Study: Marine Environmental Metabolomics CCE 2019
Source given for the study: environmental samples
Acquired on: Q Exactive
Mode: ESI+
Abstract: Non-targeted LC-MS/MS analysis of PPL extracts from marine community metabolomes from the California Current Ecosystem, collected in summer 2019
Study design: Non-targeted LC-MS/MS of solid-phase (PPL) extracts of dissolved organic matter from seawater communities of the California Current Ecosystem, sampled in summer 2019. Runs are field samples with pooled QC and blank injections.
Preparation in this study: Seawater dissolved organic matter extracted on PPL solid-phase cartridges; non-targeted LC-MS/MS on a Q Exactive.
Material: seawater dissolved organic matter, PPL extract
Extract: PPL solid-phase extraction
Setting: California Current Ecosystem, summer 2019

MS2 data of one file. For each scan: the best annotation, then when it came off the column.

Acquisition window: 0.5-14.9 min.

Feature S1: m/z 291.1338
[291.134 999] (C15H19N2O4+ (precursor))
[245.129 831] (C14H17N2O2+ (loss of CH2O2))
[124.076 424] (C7H10NO+ (loss of C8H9NO3))
[273.124 248] (C15H17N2O3+ (loss of H2O))
[274.107 110]
[246.112 89] (C14H16NO3+ (loss of CH3NO))
[247.144 67] (C14H19N2O2+ (loss of CO2))
[217.100 63]
[228.102 60] (C14H14NO2+ (loss of CH5NO2))
[259.108 59] (C14H15N2O3+ (loss of CH4O))
[215.118 55] (C13H15N2O+ (loss of C2H4O3))
[200.107 53] (C13H14NO+ (loss of C2H5NO3))
[136.076 46] (C8H10NO+ (loss of C7H9NO3))
[157.102 34] (C12H13+ (loss of C3H6N2O4))
[202.123 33] (C13H16NO+ (loss of C2H3NO3))
[185.096 33]
[229.135 32]
[259.144 32]
[230.118 29]
[231.113 29]
[159.117 27]
[171.117 25]
[162.091 24]
[273.154 23]
[122.060 23]
[203.105 21]
[199.110 21]
[248.129 21]
[143.086 21]
[175.112 21]
[145.101 20]
[96.081 19]
[174.091 19]
[131.085 19]
[212.107 18]
[159.080 18]
Feature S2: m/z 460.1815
[89.060 999] (C4H9O2+)
[133.086 903] (C6H13O3+)
[407.133 353]
[425.149 320]
[415.254 302]
[379.139 281] (C19H23O8+ (loss of CH7NO3))
[177.112 251] (C8H17O4+)
[361.128 220] (C19H21O7+ (loss of CH9NO4))
[365.124 169] (C18H21O8+ (loss of C2H9NO3))
[315.123 153] (C18H19O5+ (loss of C2H11NO6))
[389.119 140]
[301.108 135] (C17H17O5+ (loss of C3H13NO6))
[343.118 129] (C19H19O6+ (loss of CH11NO5))
[319.118 128] (C17H19O6+ (loss of C3H11NO5))
[379.101 124]
[397.155 123]
[333.135 123] (C18H21O6+ (loss of C2H9NO5))
[347.113 121]
[443.159 104]
[329.102 98] (C18H17O6+ (loss of C2H13NO5))
[333.097 98]
[231.102 94] (C14H15O3+)
[383.134 94] (C18H23O9+ (loss of C2H7NO2))
[287.094 91]
[245.117 91]
[257.117 90]
[393.119 90] (C19H21O9+ (loss of CH9NO2))
[287.129 88] (C17H19O4+ (loss of C3H11NO7))
[305.102 88]
[273.112 87]
[425.101 85]
[397.111 83]
[245.081 82] (C14H13O4+)
[227.108 80] (C15H15O2+)
[243.101 78]
[175.075 77] (C11H11O2+)
Feature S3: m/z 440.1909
[405.155 999] (C21H25O8+ (loss of H2O + NH3))
[387.144 689] (C21H23O7+ (loss of 2 H2O + NH3))
[405.117 650]
[359.150 604] (C20H23O6+ (loss of CH7NO3))
[423.177 559]
[359.112 475]
[423.127 467]
[341.139 446] (C20H21O5+ (loss of CH9NO4))
[377.118 356]
[377.166 314]
[313.144 313] (C19H21O4+ (loss of C2H9NO5))
[369.133 301]
[331.118 293]
[387.105 290]
[345.134 273] (C19H21O6+ (loss of C2H9NO3))
[422.147 250]
[313.107 232] (C18H17O5+ (loss of C3H13NO4))
[299.128 231] (C18H19O4+ (loss of C3H11NO5))
[253.122 228]
[295.133 227]
[227.107 226] (C15H15O2+)
[327.122 223]
[341.101 210]
[281.117 198] (C18H17O3+ (loss of C3H13NO6))
[285.113 189]
[269.118 188]
[331.154 183] (C19H23O5+ (loss of C2H7NO4))
[239.108 181] (C16H15O2+)
[95.050 181] (C6H7O+)
[185.096 180] (C13H13O+)
[257.117 177] (C16H17O3+ (loss of C5H13NO6))
[215.107 177] (C14H15O2+)
[243.102 175] (C15H15O3+ (loss of C6H15NO6))
[271.132 173]
[297.149 172] (C19H21O3+ (loss of C2H9NO6))
[171.116 164]
Feature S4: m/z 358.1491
[323.113 999] (C16H19O7+ (loss of H2O + NH3))
[341.124 605] (C16H21O8+ (loss of NH3))
[277.107 596] (C15H17O5+ (loss of CH7NO3))
[295.117 572]
[305.102 469] (C16H17O6+ (loss of 2 H2O + NH3))
[323.149 415]
[305.138 344]
[259.097 317] (C15H15O4+ (loss of CH9NO4))
[231.101 297] (C14H15O3+ (loss of C2H9NO5))
[249.112 292] (C14H17O4+ (loss of C2H7NO4))
[217.086 250] (C13H13O3+ (loss of C3H11NO5))
[263.092 247] (C14H15O5+ (loss of C2H9NO3))
[277.143 239]
[189.091 198] (C12H13O2+ (loss of C4H11NO6))
[203.107 193] (C13H15O2+ (loss of C3H9NO6))
[341.160 191]
[259.133 182]
[245.080 171]
[235.096 170]
[233.117 168] (C14H17O3+ (loss of C2H7NO5))
[217.122 161]
[309.098 152] (C15H17O7+ (loss of CH7NO))
[191.107 149] (C12H15O2+ (loss of C4H9NO6))
[215.107 149] (C14H15O2+ (loss of C2H9NO6))
[281.102 143] (C14H17O6+ (loss of C2H7NO2))
[173.096 138] (C12H13O+ (loss of C4H11NO7))
[205.122 137] (C13H17O2+ (loss of C3H7NO6))
[175.075 135]
[161.096 135] (C11H13O+ (loss of C5H11NO7))
[287.128 134]
[187.111 131] (C13H15O+ (loss of C3H9NO7))
[287.091 131] (C16H15O5+ (loss of H9NO3))
[203.070 130]
[145.101 129] (C11H13+)
[245.117 129]
[201.091 124] (C13H13O2+ (loss of C3H11NO6))
Feature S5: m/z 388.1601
[353.124 999] (C17H21O8+ (loss of H2O + NH3))
[335.113 771] (C17H19O7+ (loss of 2 H2O + NH3))
[307.118 719] (C16H19O6+ (loss of CH7NO3))
[289.108 493] (C16H17O5+ (loss of CH9NO4))
[325.129 458] (C16H21O7+ (loss of CH5NO2))
[371.133 456]
[247.097 352] (C14H15O4+ (loss of C3H11NO5))
[293.103 334] (C15H17O6+ (loss of C2H9NO3))
[261.113 323] (C15H17O4+ (loss of C2H9NO5))
[275.092 301] (C15H15O5+ (loss of C2H11NO4))
[335.149 298]
[353.161 292]
[371.045 284]
[317.102 265] (C17H17O6+ (loss of H9NO3))
[219.101 246]
[317.139 230]
[243.101 226]
[289.143 219]
[279.123 217] (C15H19O5+ (loss of C2H7NO4))
[215.107 203] (C14H15O2+ (loss of C3H11NO7))
[321.098 203] (C16H17O7+ (loss of CH9NO2))
[229.086 197] (C14H13O3+ (loss of C3H13NO6))
[265.107 196] (C14H17O5+ (loss of C3H9NO4))
[203.107 196] (C13H15O2+ (loss of C4H11NO7))
[205.086 193] (C12H13O3+ (loss of C5H13NO6))
[201.091 190] (C13H13O2+ (loss of C4H13NO7))
[231.101 181] (C14H15O3+ (loss of C3H11NO6))
[217.086 165]
[311.113 164] (C15H19O7+ (loss of C2H7NO2))
[233.081 163]
[271.098 161] (C16H15O4+ (loss of CH11NO5))
[191.107 160] (C12H15O2+ (loss of C5H11NO7))
[217.122 158]
[339.108 155]
[307.082 151] (C15H15O7+ (loss of C2H11NO2))
[279.087 149] (C14H15O6+ (loss of C3H11NO3))
Feature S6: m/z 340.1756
[340.177 999] (C17H26NO6+ (precursor))
[280.155 721] (C15H22NO4+ (loss of C2H4O2))
[138.092 470] (C8H12NO+)
[305.139 421] (C17H21O5+ (loss of H2O + NH3))
[323.151 390] (C17H23O6+ (loss of NH3))
[323.113 314]
[322.130 295]
[308.113 287]
[80.050 230] (C5H6N+)
[305.103 221]
[88.040 211] (C3H6NO2+)
[262.109 209] (C14H16NO4+ (loss of C3H10O2))
[287.128 185] (C17H19O4+ (loss of 2 H2O + NH3))
[280.120 183] (C14H18NO5+ (loss of C3H8O))
[259.133 181] (C16H19O3+ (loss of CH7NO3))
[95.086 173] (C7H11+)
[161.096 169] (C11H13O+ (loss of C6H13NO5))
[262.144 167] (C15H20NO3+ (loss of C2H6O3))
[322.166 162] (C17H24NO5+ (loss of H2O))
[277.108 162] (C15H17O5+ (loss of C2H9NO))
[145.101 160] (C11H13+ (loss of C6H13NO6))
[277.144 158] (C16H21O4+ (loss of CH5NO2))
[294.135 156] (C15H20NO5+ (loss of C2H6O))
[140.071 155] (C7H10NO2+)
[202.122 147]
[290.103 141]
[234.113 138] (C13H16NO3+ (loss of C4H10O3))
[203.107 137] (C13H15O2+ (loss of C4H11NO4))
[276.126 130]
[173.096 129] (C12H13O+ (loss of C5H13NO5))
[294.171 123] (C16H24NO4+ (loss of CH2O2))
[217.122 122]
[248.128 122] (C14H18NO3+ (loss of C3H8O3))
[119.086 122] (C9H11+)
[304.120 120]
[166.086 119] (C9H12NO2+ (loss of C8H14O4))
Feature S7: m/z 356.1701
[321.133 999] (C17H21O6+ (loss of H2O + NH3))
[87.045 977] (C4H7O2+)
[89.060 791] (C4H9O2+)
[339.145 590] (C17H23O7+ (loss of NH3))
[275.128 587] (C16H19O4+ (loss of CH7NO3))
[303.123 516]
[321.097 471]
[133.086 380] (C6H13O3+)
[339.107 360]
[131.070 339] (C6H11O3+)
[293.138 336]
[257.117 320] (C16H17O3+ (loss of CH9NO4))
[293.102 295] (C15H17O6+ (loss of C2H9NO))
[229.122 265] (C15H17O2+ (loss of C2H9NO5))
[275.092 259] (C15H15O5+ (loss of C2H11NO2))
[324.108 234]
[338.125 224]
[215.107 220] (C14H15O2+ (loss of C3H11NO5))
[303.086 202]
[338.160 194] (C17H24NO6+ (loss of H2O))
[187.112 191] (C13H15O+ (loss of C4H11NO6))
[321.170 185]
[247.133 184]
[303.159 183]
[247.097 177] (C14H15O4+ (loss of C3H11NO3))
[261.112 177] (C15H17O4+ (loss of C2H9NO3))
[278.104 173] (C14H16NO5+ (loss of C3H10O2))
[233.117 172] (C14H17O3+ (loss of C3H9NO4))
[285.112 159]
[175.097 158] (C8H15O4+ (loss of C9H11NO3))
[292.121 155]
[231.102 150] (C14H15O3+ (loss of C3H11NO4))
[203.107 149] (C13H15O2+ (loss of C4H11NO5))
[161.096 148] (C11H13O+ (loss of C6H13NO6))
[243.102 145] (C15H15O3+ (loss of C2H11NO4))
[320.115 144]
Feature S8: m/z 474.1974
[439.162 999] (C21H27O10+ (loss of H2O + NH3))
[421.147 907]
[393.157 875]
[379.141 682] (C19H23O8+ (loss of C2H9NO3))
[361.129 681] (C19H21O7+ (loss of C2H11NO4))
[375.144 679]
[315.123 615] (C18H19O5+ (loss of C3H13NO6))
[407.136 612]
[403.136 590]
[333.134 561] (C18H21O6+ (loss of C3H11NO5))
[343.119 550] (C19H19O6+ (loss of C2H13NO5))
[301.108 519]
[411.172 478]
[347.151 462] (C19H23O6+ (loss of C2H9NO5))
[269.118 436]
[217.086 424] (C13H13O3+)
[347.113 400]
[389.122 394]
[273.113 376]
[474.201 371] (C21H32NO11+ (precursor))
[365.124 355] (C18H21O8+ (loss of C3H11NO3))
[287.129 354]
[329.134 351]
[329.102 347] (C18H17O6+ (loss of C3H15NO5))
[457.171 346] (C21H29O11+ (loss of NH3))
[319.118 345]
[135.081 330] (C9H11O+)
[243.102 330] (C15H15O3+)
[425.150 322]
[109.065 320] (C7H9O+)
[215.106 319] (C14H15O2+)
[397.151 317] (C19H25O9+ (loss of C2H7NO2))
[259.097 315] (C15H15O4+)
[213.092 313] (C14H13O2+)
[287.092 312]
[333.097 311]
Feature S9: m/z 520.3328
[89.060 999] (C4H9O2+ from *CCOCCO)
[133.086 659] (C6H13O3+ from *CCOCCOCCO)
[177.112 158] (C8H17O4+ from *CCOCCOCCOCCO)
[87.045 97] (C4H7O2+)
[503.306 83]
[131.070 34] (C6H11O3+)
[221.138 26] (C10H21O5+ from *CCOCCOCCOCCOCCO)
[283.176 18]
[175.097 17] (C8H15O4+)
[107.071 13]
[117.091 11]
[459.281 10]
Feature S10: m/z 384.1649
[349.129 999] (C18H21O7+ (loss of H2O + NH3))
[367.140 781] (C18H23O8+ (loss of NH3))
[303.123 533] (C17H19O5+ (loss of CH7NO3))
[331.118 473]
[321.134 451] (C17H21O6+ (loss of CH5NO2))
[257.117 324] (C16H17O3+ (loss of C2H9NO5))
[349.166 321]
[331.155 310]
[285.113 303] (C17H17O4+ (loss of CH9NO4))
[275.128 275] (C16H19O4+ (loss of C2H7NO4))
[384.167 263] (C18H26NO8+ (precursor))
[103.039 235] (C4H7O3+)
[303.159 212]
[243.102 209] (C15H15O3+ (loss of C3H11NO5))
[215.107 205] (C14H15O2+ (loss of C4H11NO6))
[229.122 203] (C15H17O2+ (loss of C3H9NO6))
[289.108 196] (C16H17O5+ (loss of C2H9NO3))
[285.149 188]
[261.112 181] (C15H17O4+ (loss of C3H9NO4))
[366.156 176] (C18H24NO7+ (loss of H2O))
[307.119 151] (C16H19O6+ (loss of C2H7NO2))
[271.097 149] (C16H15O4+ (loss of C2H11NO4))
[367.177 146]
[259.133 144] (C16H19O3+ (loss of C2H7NO5))
[243.138 138] (C16H19O2+ (loss of C2H7NO6))
[173.096 137] (C12H13O+)
[89.060 136] (C4H9O2+)
[313.144 135]
[213.128 130] (C15H17O+ (loss of C3H9NO7))
[201.091 127] (C13H13O2+ (loss of C5H13NO6))
[241.122 124] (C16H17O2+ (loss of C2H9NO6))
[313.107 124] (C18H17O5+ (loss of H9NO3))
[217.122 120] (C14H17O2+ (loss of C4H9NO6))
[87.045 120] (C4H7O2+)
[203.107 120] (C13H15O2+ (loss of C5H11NO6))
[187.112 114] (C13H15O+ (loss of C5H11NO7))
Feature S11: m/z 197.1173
[179.107 999] (C11H15O2+ (loss of H2O))
[197.117 888] (C11H17O3+ (precursor))
[135.117 547] (C10H15+ (loss of CH2O3))
[107.086 398] (C8H11+ (loss of C3H6O3))
[133.101 385] (C10H13+ (loss of CH2O2 + H2O))
[161.096 308] (C11H13O+ (loss of 2 H2O))
[93.070 123] (C7H9+ (loss of C4H8O3))
[105.070 88] (C8H9+ (loss of C3H8O3))
[137.060 75] (C8H9O2+ (loss of C3H8O))
[137.096 69] (C9H13O+ (loss of C2H4O2))
[151.112 66] (C10H15O+ (loss of CH2O2))
[91.055 66] (C7H7+ (loss of C4H10O3))
[119.086 61] (C9H11+ (loss of C2H6O3))
[109.065 56] (C7H9O+ (loss of C4H8O2))
[109.102 54] (C8H13+ (loss of C3H4O3))
[121.065 49] (C8H9O+ (loss of C3H8O2))
[95.050 49] (C6H7O+ (loss of C5H10O2))
[165.055 29]
[81.071 28] (C6H9+ (loss of C5H8O3))
[123.081 26] (C8H11O+ (loss of C3H6O2))
[113.060 25] (C6H9O2+ (loss of C5H8O))
[95.086 24] (C7H11+ (loss of C4H6O3))
[123.117 23] (C9H15+ (loss of C2H2O3))
[123.044 23] (C7H7O2+ (loss of C4H10O))
[79.055 22] (C6H7+ (loss of C5H10O3))
[151.076 18] (C9H11O2+ (loss of C2H6O))
[97.065 17]
[180.066 15]
[83.050 12] (C5H7O+ (loss of C6H10O2))
[141.055 12]
[135.080 10] (C9H11O+ (loss of C2H6O2))
[119.049 10] (C8H7O+ (loss of C3H10O2))
Feature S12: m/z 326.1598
[326.161 999] (C16H24NO6+ (precursor))
[309.135 534] (C16H21O6+ (loss of NH3))
[291.123 434] (C16H19O5+ (loss of H2O + NH3))
[280.155 373] (C15H22NO4+ (loss of CH2O2))
[308.114 335]
[203.107 318] (C13H15O2+ (loss of C3H9NO4))
[308.150 306] (C16H22NO5+ (loss of H2O))
[95.086 274] (C7H11+)
[175.112 271] (C12H15O+ (loss of C4H9NO5))
[248.129 253] (C14H18NO3+ (loss of C2H6O3))
[263.128 233]
[294.135 215] (C15H20NO5+ (loss of CH4O))
[245.118 202] (C15H17O3+ (loss of CH7NO3))
[161.096 194] (C11H13O+ (loss of C5H11NO5))
[262.109 184]
[294.098 177]
[273.113 174] (C16H17O4+ (loss of 2 H2O + NH3))
[193.122 155] (C12H17O2+ (loss of C4H7NO4))
[280.120 154] (C14H18NO5+ (loss of C2H6O))
[202.122 154]
[234.112 153]
[248.091 150]
[266.141 149]
[266.102 145]
[133.101 141] (C10H13+ (loss of C6H11NO6))
[191.107 137] (C12H15O2+ (loss of C4H9NO4))
[119.086 132] (C9H11+)
[220.096 129]
[217.122 128] (C14H17O2+ (loss of C2H7NO4))
[157.101 121] (C12H13+ (loss of C4H11NO6))
[276.090 116]
[189.091 111] (C12H13O2+ (loss of C4H11NO4))
[230.117 111]
[291.087 110]
[276.121 109]
[262.142 107]
Feature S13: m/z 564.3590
[89.060 999] (C4H9O2+ from *CCOCCO)
[133.086 687] (C6H13O3+ from *CCOCCOCCO)
[177.112 184] (C8H17O4+ from *CCOCCOCCOCCO)
[87.045 120] (C4H7O2+)
[547.332 55]
[131.071 37] (C6H11O3+)
[221.139 29] (C10H21O5+ from *CCOCCOCCOCCOCCO)
[175.098 23]
[95.050 18]
[117.092 16] (C6H13O2+)
[529.175 15]
[547.188 15]
[109.065 14]
[283.175 13]
[309.190 13]
[107.071 12]
[119.086 12]
[97.065 10]
[165.054 10]
[165.091 10]
Feature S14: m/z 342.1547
[117.055 999] (C5H9O3+)
[80.050 983] (C5H6N+)
[282.134 806]
[307.118 554] (C16H19O6+ (loss of H2O + NH3))
[98.061 547] (C5H8NO+)
[325.127 505]
[261.112 351] (C15H17O4+ (loss of CH7NO3))
[342.159 344] (C16H24NO7+ (precursor))
[289.107 263] (C16H17O5+ (loss of 2 H2O + NH3))
[279.123 251] (C15H19O5+ (loss of CH5NO2))
[103.039 244] (C4H7O3+)
[160.076 240] (C10H10NO+ (loss of C6H14O6))
[87.045 234] (C4H7O2+)
[324.145 207] (C16H22NO6+ (loss of H2O))
[158.082 194] (C7H12NO3+ (loss of C9H12O4))
[83.050 180] (C5H7O+)
[210.112 179] (C11H16NO3+ (loss of C5H8O4))
[118.065 166] (C8H8N+)
[111.044 163] (C6H7O2+)
[243.102 161] (C15H15O3+ (loss of CH9NO4))
[97.065 160] (C6H9O+)
[215.107 158] (C14H15O2+ (loss of C2H9NO5))
[125.060 152] (C7H9O2+)
[233.117 144] (C14H17O3+ (loss of C2H7NO4))
[143.070 141] (C7H11O3+ (loss of C9H13NO4))
[184.061 135] (C8H10NO4+ (loss of C8H14O3))
[192.102 129] (C11H14NO2+ (loss of C5H10O5))
[203.107 129] (C13H15O2+ (loss of C3H9NO5))
[219.102 126] (C13H15O3+ (loss of C3H9NO4))
[250.108 120] (C13H16NO4+ (loss of C3H8O3))
[289.143 118]
[159.080 116] (C11H11O+ (loss of C5H13NO6))
[307.154 115]
[178.085 113]
[201.091 112] (C13H13O2+ (loss of C3H11NO5))
[173.096 111] (C12H13O+ (loss of C4H11NO6))
Feature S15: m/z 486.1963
[433.151 999] (C22H25O9+ (loss of 2 H2O + NH3))
[451.167 848]
[387.144 687] (C21H23O7+ (loss of CH9NO4))
[405.161 614]
[415.134 425]
[405.116 419]
[359.150 377] (C20H23O6+ (loss of C2H9NO5))
[373.129 375] (C20H21O7+ (loss of C2H11NO4))
[345.134 366] (C19H21O6+ (loss of C3H11NO5))
[341.139 363] (C20H21O5+ (loss of C2H11NO6))
[327.123 359] (C19H19O5+ (loss of C3H13NO6))
[391.142 355]
[451.117 334]
[299.129 314]
[369.132 314]
[313.107 313]
[469.179 313]
[359.113 277] (C19H19O7+ (loss of C3H13NO4))
[253.123 269] (C17H17O2+)
[331.119 263]
[255.102 262] (C16H15O3+)
[243.100 251]
[257.116 245]
[227.107 242] (C15H15O2+)
[423.176 242] (C17H29NO11+•)
[437.152 241]
[419.141 239]
[95.050 235] (C6H7O+)
[409.157 232]
[285.113 232]
[323.129 231] (C20H19O4+ (loss of C2H13NO7))
[299.092 229]
[269.118 229]
[267.102 224] (C17H15O3+)
[401.124 223] (C21H21O8+ (loss of CH11NO3))
[355.118 223] (C20H19O6+ (loss of C2H13NO5))
Feature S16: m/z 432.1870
[379.139 999] (C19H23O8+ (loss of 2 H2O + NH3))
[397.151 979] (C19H25O9+ (loss of H2O + NH3))
[351.145 650] (C18H23O7+ (loss of CH7NO3))
[337.129 507] (C17H21O7+ (loss of C2H9NO3))
[333.134 505] (C18H21O6+ (loss of CH9NO4))
[319.118 500] (C17H19O6+ (loss of C2H11NO4))
[365.124 440] (C18H21O8+ (loss of CH9NO2))
[273.113 398] (C16H17O4+ (loss of C3H13NO6))
[291.123 384] (C16H19O5+ (loss of C3H11NO5))
[369.157 366]
[301.108 353] (C17H17O5+ (loss of C2H13NO5))
[361.128 348]
[277.108 320]
[351.107 319]
[305.102 309] (C16H17O6+ (loss of C3H13NO4))
[231.102 304] (C14H15O3+)
[347.113 293]
[259.097 285]
[287.129 281] (C17H19O4+ (loss of C2H11NO6))
[245.117 280]
[305.139 277] (C17H21O5+ (loss of C2H9NO5))
[337.091 257]
[189.091 252] (C12H13O2+)
[315.124 249] (C18H19O5+ (loss of CH11NO5))
[361.166 236]
[383.135 236] (C18H23O9+ (loss of CH7NO))
[369.110 225]
[217.086 222] (C13H13O3+)
[219.101 222]
[215.107 220] (C14H15O2+)
[259.132 220]
[323.113 215] (C16H19O7+ (loss of C3H11NO3))
[203.107 209] (C13H15O2+)
[287.092 204] (C16H15O5+ (loss of C3H15NO5))
[173.096 204] (C12H13O+)
[205.086 202] (C12H13O3+)

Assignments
S1 (291.1338): Ion formula C15H19N2O4+; adduct and structure open. Retention time: 3.98 min.
S2 (460.1815): Ion C20H30NO11+, likely [M+NH4]+ of C20H26O11; structure open. Retention time: 3.84 min.
Chance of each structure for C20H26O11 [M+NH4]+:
- Yadanziolide B, CC1=CC(=O)C(O)C2(C)C1C(O)C1OC(=O)C(O)C3(O)C4(CO)OCC13C2C(O)C4O, p=0.09
- Pasakbumin D, CC1=CC(=O)C(O)C2(C)C1CC1OC(=O)C(O)C3(O)C(O)(CO)C(O)C4(O)OCC13C42, p=0.05
- none of these, p=0.86
S3 (440.1909): Ion C21H30NO9+, likely [M+NH4]+ of C21H26O9; structure open. Retention time: 4.22 min.
S4 (358.1491): Ion C16H24NO8+, likely [M+NH4]+ of C16H20O8; structure open. Retention time: 4.06 min.
S5 (388.1601): Ion C17H26NO9+, likely [M+NH4]+ of C17H22O9; structure open. Likely class: Prenol lipids. Retention time: 3.85 min.
S6 (340.1756): Ion formula C17H26NO6+; adduct and structure open. Retention time: 4.62 min.
S7 (356.1701): Ion C17H26NO7+, likely [M+NH4]+ of C17H22O7; structure open. Retention time: 4.22 min.
S8 (474.1974): Ion formula C21H32NO11+; adduct and structure open. Retention time: 4.81 min.
S9 (520.3328): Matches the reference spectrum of undecaethylene glycol. Formula C22H46O12, ion [M+NH4]+, structure OCCOCCOCCOCCOCCOCCOCCOCCOCCOCCOCCO. (Organic oxygen compounds / Organooxygen compounds). Retention time: 4.25 min.
S10 (384.1649): Ion C18H26NO8+, likely [M+NH4]+ of C18H22O8; structure open. Retention time: 4.39 min.
S11 (197.1173): Loliolide, C11H16O3, [M+H]+, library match (level 2). SMILES CC1(C)CC(O)CC2(C)OC(=O)C=C12. (Organoheterocyclic compounds / Benzofurans). Retention time: 4.87 min.
S12 (326.1598): Ion formula C16H24NO6+; adduct and structure open. Retention time: 4.38 min.
S13 (564.3590): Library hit: dodecaethylene glycol; C24H50O13; [M+NH4]+; OCCOCCOCCOCCOCCOCCOCCOCCOCCOCCOCCOCCO. Class: Organic oxygen compounds / Organooxygen compounds. Retention time: 4.46 min.
S14 (342.1547): Ion formula C16H24NO7+; adduct and structure open. Retention time: 3.87 min.
S15 (486.1963): Ion formula C22H32NO11+; adduct and structure open. Retention time: 4.28 min.
S16 (432.1870): Ion C19H30NO10+, likely [M+NH4]+ of C19H26O10; structure open. Retention time: 4.66 min.
